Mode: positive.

MsmsSpectrum(spectrum="F1", parent_mz=305.1749, charge_state="1+", peaks={305.175: (100, "C18H25O4+ precursor"), 287.164: (23, "C18H23O3+"), 151.076: (20, "C9H11O2+"), 245.154: (19, "C16H21O2+"), 227.143: (17, "C16H19O+"), 159.117: (16, "C12H15+"), 259.169: (14, "C17H23O2+"), 187.112: (12, "C13H15O+"), 287.201: 11, 231.102: (11, "C14H15O3+"), 199.148: (10, "C15H19+"), 203.107: (10, "C13H15O2+"), 161.096: (10, "C11H13O+"), 249.112: (9, "C14H17O4+"), 119.086: (9, "C9H11+"), 107.086: (9, "C8H11+"), 199.169: 8, 133.101: (8, "C10H13+"), 135.081: (8, "C9H11O+"), 189.091: (8, "C12H13O2+"), 145.101: (8, "C11H13+"), 109.101: (8, "C8H13+")})
Interpretation: Composition C18H25O4+; not identified further. (p = 1.00). Retention 528 s.

MsmsSpectrum(spectrum="F2", parent_mz=240.1959, charge_state="1+", peaks={95.086: (100, "C7H11+"), 81.070: (65, "C6H9+"), 135.117: (37, "C10H15+"), 109.101: (35, "C8H13+"), 223.169: (35, "C14H23O2+"), 121.101: (34, "C9H13+"), 93.070: (28, "C7H9+"), 107.086: (26, "C8H11+"), 240.195: (25, "C14H26NO2+ precursor"), 187.148: (18, "C14H19+"), 79.055: (16, "C6H7+"), 177.164: (13, "C13H21+"), 83.086: (13, "C6H11+"), 100.112: 12, 97.065: (11, "C6H9O+"), 97.101: (9, "C7H13+"), 131.086: (8, "C10H11+"), 205.159: (8, "C14H21O+"), 145.101: (8, "C11H13+"), 151.148: (8, "C11H19+"), 111.081: (8, "C7H11O+"), 175.148: (7, "C13H19+")})
Interpretation: Composition C14H26NO2+; not identified further. (p = 0.99). Retention 529 s.

MsmsSpectrum(spectrum="F3", parent_mz=348.2172, charge_state="1+", peaks={331.190: (100, "C20H27O4+"), 313.180: (20, "C20H25O3+"), 111.117: (19, "C8H15+"), 313.008: 15, 312.309: 13, 159.081: (12, "C11H11O+"), 109.101: (12, "C8H13+"), 269.190: (10, "C19H25O+"), 295.226: 9, 203.070: (8, "C12H11O3+"), 331.155: 6, 185.096: (6, "C13H13O+"), 142.160: 5, 226.971: 5, 277.217: (5, "C18H29O2+"), 267.174: (5, "C19H23O+"), 95.085: (4, "C7H11+"), 285.185: (4, "C19H25O2+"), 225.163: 4, 295.170: 4, 121.101: 4, 187.148: 3})
Interpretation: C20H30NO4+; most likely C20H26O4 as [M+NH4]+. No structure assigned. (p = 0.95). Retention 533 s.

MsmsSpectrum(spectrum="F4", parent_mz=291.1956, charge_state="1+", peaks={273.185: (100, "C18H25O2+"), 291.196: (40, "C18H27O3+ precursor"), 231.175: (32, "C16H23O+"), 255.175: (15, "C18H23O+"), 229.159: (14, "C16H21O+"), 175.112: (12, "C12H15O+"), 203.143: (9, "C14H19O+"), 213.164: (9, "C16H21+"), 133.101: (8, "C10H13+"), 211.148: (7, "C16H19+"), 171.117: (6, "C13H15+"), 231.140: 5, 119.086: (5, "C9H11+"), 215.143: (5, "C15H19O+"), 107.086: (5, "C8H11+"), 95.086: (4, "C7H11+"), 227.180: (4, "C17H23+"), 161.133: 4, 189.127: 3, 149.096: 3, 199.112: 3, 95.049: 3})
Interpretation: C18H27O3+; most likely C18H26O3 as [M+H]+. No structure assigned. (p = 0.97). Retention 541 s.

MsmsSpectrum(spectrum="F5", parent_mz=226.1803, charge_state="1+", peaks={226.180: (100, "C13H24NO2+ precursor"), 180.175: (84, "C12H22N+"), 163.148: (39, "C12H19+"), 81.070: (29, "C6H9+"), 83.086: (25, "C6H11+"), 95.086: (25, "C7H11+"), 208.170: (24, "C13H22NO+"), 107.086: (22, "C8H11+"), 121.101: (19, "C9H13+"), 97.101: (18, "C7H13+"), 181.159: (13, "C12H21O+"), 93.070: (12, "C7H9+"), 198.185: 11, 173.133: (11, "C13H17+"), 124.112: (9, "C8H14N+"), 111.080: (8, "C7H11O+"), 97.065: (8, "C6H9O+"), 79.054: (7, "C6H7+"), 138.128: (6, "C9H16N+"), 100.076: (6, "C5H10NO+"), 114.091: (6, "C6H12NO+"), 91.054: (6, "C7H7+")})
Interpretation: Level 3: related to the [M+H-H2O]+ ion of Brassylic acid, O=C(O)CCCCCCCCCCCC(=O)O, with +HN -O (-0.9840 Da). Ion formula C13H24NO2+. Reads as O replaced by NH (such as acid to amide). Treat the relationship as a lead only. Retention 536 s.

MsmsSpectrum(spectrum="F6", parent_mz=385.3427, charge_state="1+", peaks={214.180: (100, "C12H24NO2+"), 116.071: (77, "C5H10NO2+"), 385.343: (36, "C22H45N2O3+ precursor"), 325.321: (6, "C20H41N2O+"), 102.055: 4, 84.045: 2, 227.212: 2})
Interpretation: C22H45N2O3+; most likely C22H44N2O3 as [M+H]+. No structure assigned. (p = 0.99). Retention 540 s.

MsmsSpectrum(spectrum="F7", parent_mz=198.1852, charge_state="1+", peaks={198.185: (100, "C12H24NO+ precursor"), 163.148: (92, "C12H19+"), 83.086: (60, "C6H11+"), 181.159: (54, "C12H21O+"), 97.101: (48, "C7H13+"), 81.070: (28, "C6H9+"), 107.086: (27, "C8H11+"), 100.076: (21, "C5H10NO+"), 121.101: (21, "C9H13+"), 114.092: (20, "C6H12NO+"), 95.086: (20, "C7H11+"), 111.081: (19, "C7H11O+"), 97.065: (19, "C6H9O+"), 125.096: (12, "C8H13O+"), 93.070: (12, "C7H9+"), 128.107: (11, "C7H14NO+"), 109.101: (11, "C8H13+"), 86.060: (11, "C4H8NO+"), 135.117: (10, "C10H15+"), 123.117: (9, "C9H15+"), 156.175: 8, 139.148: (6, "C10H19+")})
Interpretation: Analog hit: 3-hydroxylauric acid | CCCCCCCCCC(O)CC(=O)O | [M+H-H2O]+ | delta -0.9840 | +HN -O. That gives C12H24NO+. Reads as O replaced by NH (such as acid to amide). Retention 537 s.

MsmsSpectrum(spectrum="F8", parent_mz=331.1905, charge_state="1+", peaks={331.190: (100, "C20H27O4+ precursor"), 109.101: (49, "C8H13+"), 111.117: (43, "C8H15+"), 159.081: (40, "C11H11O+"), 313.180: (40, "C20H25O3+"), 269.190: (26, "C19H25O+"), 203.070: (21, "C12H11O3+"), 185.096: (19, "C13H13O+"), 285.184: 13, 225.164: (13, "C17H21+"), 199.112: (11, "C14H15O+"), 313.006: 11, 267.174: (11, "C19H23O+"), 95.086: (11, "C7H11+"), 303.157: 10, 295.228: 10, 171.081: (10, "C12H11O+"), 271.170: (10, "C18H23O2+"), 173.097: (9, "C12H13O+"), 277.217: 9, 203.143: (9, "C14H19O+"), 145.101: (9, "C11H13+")})
Interpretation: Composition C20H27O4+; not identified further. (p = 1.00). Retention 532 s.

MsmsSpectrum(spectrum="F9", parent_mz=552.3895, charge_state="1+", peaks={552.390: (100, "C31H54NO7+ precursor"), 534.379: (95, "C31H52NO6+"), 156.102: (26, "C8H14NO2+"), 310.202: (13, "C17H28NO4+"), 516.369: (13, "C31H50NO5+"), 196.133: (10, "C11H18NO2+"), 95.086: (10, "C7H11+"), 209.058: 9, 478.353: (9, "C28H48NO5+"), 460.344: 6, 138.092: (5, "C8H12NO+"), 123.081: (5, "C8H11O+"), 121.101: (5, "C9H13+"), 110.097: (4, "C7H12N+"), 236.164: 4, 93.070: (4, "C7H9+"), 164.107: (4, "C10H14NO+"), 102.055: (4, "C4H8NO2+"), 133.101: 4, 322.238: 4, 490.390: 4, 107.086: 4})
Interpretation: Composition C31H54NO7+; not identified further. (p = 0.98). Retention 531 s.

MsmsSpectrum(spectrum="F10", parent_mz=349.2012, charge_state="1+", peaks={257.154: (100, "C17H21O2+"), 331.191: (94, "C20H27O4+"), 349.201: (93, "C20H29O5+ precursor"), 285.185: (68, "C19H25O2+"), 313.180: (54, "C20H25O3+"), 275.165: (52, "C17H23O3+"), 219.102: (49, "C13H15O3+"), 221.117: (47, "C13H17O3+"), 203.107: (45, "C13H15O2+"), 229.123: (43, "C15H17O2+"), 107.086: (40, "C8H11+"), 193.086: (39, "C11H13O3+"), 271.169: (37, "C18H23O2+"), 304.227: 36, 211.148: (34, "C16H19+"), 303.195: (34, "C19H27O3+"), 265.107: (32, "C14H17O5+"), 163.112: (29, "C11H15O+"), 247.097: (28, "C14H15O4+"), 153.016: 26, 187.112: (26, "C13H15O+"), 173.096: (25, "C12H13O+")})
Interpretation: C20H29O5+; most likely C20H28O5 as [M+H]+. No structure assigned. (p = 0.87). Retention 526 s.

MsmsSpectrum(spectrum="F11", parent_mz=373.3063, charge_state="1+", peaks={328.249: (100, "C18H34NO4+"), 158.118: (95, "C8H16NO2+"), 176.128: (40, "C8H18NO3+"), 140.107: (21, "C8H14NO+"), 310.238: (17, "C18H32NO3+"), 141.091: (4, "C8H13O2+"), 123.081: 3, 95.086: 3, 81.070: 3, 99.081: 2, 98.097: 2})
Interpretation: Ion formula probably C20H41N2O4+. (p = 0.71). Retention 528 s.

MsmsSpectrum(spectrum="F12", parent_mz=289.1800, charge_state="1+", peaks={289.180: (100, "C18H25O3+ precursor"), 207.138: (50, "C13H19O2+"), 271.169: (43, "C18H23O2+"), 189.127: (42, "C13H17O+"), 161.133: (28, "C12H17+"), 161.060: (24, "C10H9O2+"), 171.116: (23, "C13H15+"), 239.164: (22, "C14H23O3+"), 229.123: (22, "C15H17O2+"), 145.102: (21, "C11H13+"), 149.060: (21, "C9H9O2+"), 95.086: (20, "C7H11+"), 257.116: 20, 123.081: (20, "C8H11O+"), 211.113: (19, "C15H15O+"), 271.134: 19, 243.175: (18, "C17H23O+"), 147.117: (18, "C11H15+"), 187.112: (17, "C13H15O+"), 159.117: (17, "C12H15+"), 105.070: (16, "C8H9+"), 226.180: 16})
Interpretation: Composition C18H25O3+; not identified further. (p = 1.00). Retention 534 s.

MsmsSpectrum(spectrum="F13", parent_mz=326.1963, charge_state="1+", peaks={281.175: (100, "C16H25O4+"), 309.170: (71, "C17H25O5+"), 277.144: (64, "C16H21O4+"), 249.149: (51, "C15H21O3+"), 293.977: 48, 291.196: 46, 291.160: (43, "C17H23O4+"), 129.091: (37, "C7H13O2+"), 85.065: (33, "C5H9O+"), 263.165: (33, "C16H23O3+"), 309.206: 30, 273.185: 28, 253.108: (26, "C13H17O5+"), 231.139: (26, "C15H19O2+"), 197.044: (23, "C9H9O5+"), 121.101: (22, "C9H13+"), 235.097: 21, 95.086: (21, "C7H11+"), 135.080: (20, "C9H11O+"), 247.169: (20, "C16H23O2+"), 207.101: (19, "C12H15O3+"), 109.101: (19, "C8H13+")})
Interpretation: C17H28NO5+; most likely C17H24O5 as [M+NH4]+. No structure assigned. (p = 0.96). Retention 533 s.

MsmsSpectrum(spectrum="F14", parent_mz=223.1330, charge_state="1+", peaks={223.133: (100, "C13H19O3+ precursor"), 149.060: (74, "C9H9O2+"), 167.070: (72, "C9H11O3+"), 195.115: 39, 191.107: (18, "C12H15O2+"), 149.024: 14, 95.086: (12, "C7H11+"), 163.112: (12, "C11H15O+"), 205.123: (10, "C13H17O2+"), 81.070: (9, "C6H9+"), 149.096: (8, "C10H13O+"), 131.049: 8, 107.086: (8, "C8H11+"), 121.101: (7, "C9H13+"), 93.070: (7, "C7H9+"), 159.117: (7, "C12H15+"), 205.159: 6, 109.101: (5, "C8H13+"), 121.065: (5, "C8H9O+"), 145.101: (5, "C11H13+"), 119.086: (5, "C9H11+"), 103.054: (5, "C8H7+")})
Interpretation: Composition C13H19O3+; not identified further. (p = 1.00). Retention 528 s.

MsmsSpectrum(spectrum="F15", parent_mz=258.2066, charge_state="1+", peaks={226.180: (100, "C13H24NO2+"), 180.175: (27, "C12H22N+"), 163.148: (25, "C12H19+"), 208.169: (16, "C13H22NO+"), 81.070: (11, "C6H9+"), 181.158: (11, "C12H21O+"), 107.085: (9, "C8H11+"), 173.132: (9, "C13H17+"), 95.085: (9, "C7H11+"), 83.086: (8, "C6H11+"), 121.101: (7, "C9H13+"), 97.101: (6, "C7H13+"), 198.185: (5, "C12H24NO+"), 93.070: (4, "C7H9+"), 111.080: 3, 97.065: 3, 131.085: 3, 258.206: (3, "C14H28NO3+ precursor"), 109.101: 2, 135.117: 2, 124.112: 2, 191.143: 2})
Interpretation: Composition C14H28NO3+; not identified further. Class: Fatty Acyls. (p = 1.00). Retention 536 s.

MsmsSpectrum(spectrum="F16", parent_mz=415.2458, charge_state="1+", peaks={199.073: (100, "C6H16O5P+"), 243.100: (94, "C8H20O6P+"), 143.011: (87, "C2H8O5P+"), 98.984: (47, "H4O4P+"), 297.146: (45, "C12H26O6P+"), 101.096: (28, "C6H13O+"), 83.086: (27, "C6H11+"), 299.162: (27, "C12H28O6P+"), 125.000: (23, "C2H6O4P+"), 197.058: (20, "C6H14O5P+"), 397.237: 18, 315.157: (18, "C12H28O7P+"), 343.189: (18, "C14H32O7P+"), 415.248: (16, "C18H40O8P+ precursor"), 81.070: (13, "C6H9+"), 225.089: (6, "C8H18O5P+"), 169.026: (6, "C4H10O5P+"), 107.086: 5, 213.128: 5, 231.138: 5, 119.085: 5, 109.102: 5})
Interpretation: C18H39O8P, [M+H]+: CCCCOCCOP(=O)(OCCOCCCC)OCCOCCC(C)O or an isomer (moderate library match). Retention 537 s.

MsmsSpectrum(spectrum="F17", parent_mz=345.2061, charge_state="1+", peaks={345.207: (100, "C21H29O4+ precursor"), 209.081: (72, "C11H13O4+"), 165.091: (50, "C10H13O2+"), 254.110: 47, 327.159: 38, 107.086: (34, "C8H11+"), 327.195: (31, "C21H27O3+"), 123.081: (28, "C8H11O+"), 175.112: (27, "C12H15O+"), 119.086: (27, "C9H11+"), 226.116: 27, 95.086: (24, "C7H11+"), 265.143: 24, 105.070: (23, "C8H9+"), 145.101: (23, "C11H13+"), 161.096: (23, "C11H13O+"), 163.076: (22, "C10H11O2+"), 133.101: (21, "C10H13+"), 109.101: (21, "C8H13+"), 191.070: (20, "C11H11O3+"), 147.117: (20, "C11H15+"), 151.076: (20, "C9H11O2+")})
Interpretation: Composition C21H29O4+; not identified further. (p = 1.00). Retention 528 s.
Possible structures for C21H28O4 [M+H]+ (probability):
21-hydroxypregn-4-ene-3,11,20-trione, CC12CCC(=O)C=C1CCC1C2C(=O)CC2(C)C(C(=O)CO)CCC12 16%
CC1=C2C(O)C(=O)OC3CC4C(C)(C)C(=O)C=CC4(C)C(CC1)C23C 8%
not listed 76%

MsmsSpectrum(spectrum="F18", parent_mz=163.1481, charge_state="1+", peaks={163.148: (100, "C12H19+ precursor"), 121.101: (50, "C9H13+"), 107.086: (47, "C8H11+"), 93.070: (30, "C7H9+"), 95.086: (28, "C7H11+"), 81.070: (26, "C6H9+"), 145.101: 23, 79.055: (12, "C6H7+"), 135.117: (9, "C10H15+"), 83.086: (6, "C6H11+"), 105.070: (5, "C8H9+"), 135.080: 4, 105.034: 4, 91.054: (4, "C7H7+"), 119.086: (4, "C9H11+"), 130.078: 3, 117.070: 3, 145.065: 2, 95.049: 2, 107.049: 2, 109.101: 2, 153.910: 1})
Interpretation: Composition C12H19+; not identified further. May be an in-source fragment. (p = 1.00). Retention 538 s.

MsmsSpectrum(spectrum="F19", parent_mz=321.2061, charge_state="1+", peaks={275.201: (100, "C18H27O2+"), 257.190: (75, "C18H25O+"), 259.206: (58, "C18H27O+"), 321.205: (33, "C19H29O4+ precursor"), 303.195: (24, "C19H27O3+"), 189.128: (24, "C13H17O+"), 217.159: (17, "C15H21O+"), 187.112: (15, "C13H15O+"), 175.112: (15, "C12H15O+"), 133.102: (14, "C10H13+"), 147.117: (13, "C11H15+"), 95.086: (13, "C7H11+"), 159.117: (12, "C12H15+"), 119.086: (12, "C9H11+"), 247.169: (11, "C16H23O2+"), 121.101: (11, "C9H13+"), 107.086: (11, "C8H11+"), 109.101: (11, "C8H13+"), 205.122: (11, "C13H17O2+"), 261.149: (11, "C16H21O3+"), 149.096: (9, "C10H13O+"), 173.096: (9, "C12H13O+")})
Interpretation: C19H29O4+; most likely C19H28O4 as [M+H]+. No structure assigned. (p = 0.87). Retention 544 s.

MsmsSpectrum(spectrum="F20", parent_mz=181.1586, charge_state="1+", peaks={181.159: (100, "C12H21O+ precursor"), 163.148: (97, "C12H19+"), 121.101: (52, "C9H13+"), 83.086: (48, "C6H11+"), 107.086: (43, "C8H11+"), 81.070: (42, "C6H9+"), 95.086: (34, "C7H11+"), 93.070: (29, "C7H9+"), 97.101: (25, "C7H13+"), 97.065: (23, "C6H9O+"), 163.112: 20, 135.117: (17, "C10H15+"), 111.081: (16, "C7H11O+"), 125.060: 16, 109.101: (15, "C8H13+"), 123.080: (12, "C8H11O+"), 83.049: (12, "C5H7O+"), 79.054: (11, "C6H7+"), 85.065: (11, "C5H9O+"), 125.096: (10, "C8H13O+"), 123.117: (9, "C9H15+"), 121.065: 7})
Interpretation: Composition C12H21O+; not identified further. (p = 1.00). Retention 538 s.

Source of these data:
Source given for the study: Ocean Environmental Samples
Instrument: Q Exactive
Run details: method: Q Exactive LC-MS
Title: 220420 PlumesBlooms EnvMetabOrbi
MassIVE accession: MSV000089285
